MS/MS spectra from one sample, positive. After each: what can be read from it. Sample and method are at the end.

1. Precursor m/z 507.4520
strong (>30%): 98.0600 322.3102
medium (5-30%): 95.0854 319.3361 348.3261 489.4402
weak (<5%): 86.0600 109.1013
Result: C31H59N2O3+ fits the precursor and fragments; [M+H]+ of C31H58N2O3. Structure not assigned. RT = 474 s.
Peak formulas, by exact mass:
- 489.4402 C31H57N2O2+
- 348.3261 C23H42NO+
- 322.3102 C21H40NO+
- 319.3361 C23H43+
- 109.1013 C8H13+
- 98.0600 C5H8NO+
- 95.0854 C7H11+
- 86.0600 C4H8NO+

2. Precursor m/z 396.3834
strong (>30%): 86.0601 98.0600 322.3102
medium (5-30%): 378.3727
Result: Likely formula C25H49NO2 ([M+H]+, ion C25H50NO2+). Estimated probability 0.81. RT = 490 s.
Peak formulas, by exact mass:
- 378.3727 C25H48NO+
- 322.3102 C21H40NO+
- 98.0600 C5H8NO+
- 86.0601 C4H8NO+

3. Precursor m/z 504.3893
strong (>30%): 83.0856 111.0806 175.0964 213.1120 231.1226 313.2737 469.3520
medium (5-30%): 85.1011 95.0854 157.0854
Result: Ion formula C27H54NO7+; adduct and structure open. Likely class: Glycerolipids. Estimated probability 1.00. RT = 454 s.
Peak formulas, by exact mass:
- 469.3520 C27H49O6+
- 313.2737 C19H37O3+
- 231.1226 C11H19O5+
- 213.1120 C11H17O4+
- 175.0964 C8H15O4+
- 157.0854 C8H13O3+
- 111.0806 C7H11O+
- 95.0854 C7H11+
- 85.1011 C6H13+
- 83.0856 C6H11+

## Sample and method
Study organism: Homo sapiens
Acquired on: Q Exactive
Material: surface swab
Setting: house
Extract: ethanol
Title: Homechem LCMS data
Repository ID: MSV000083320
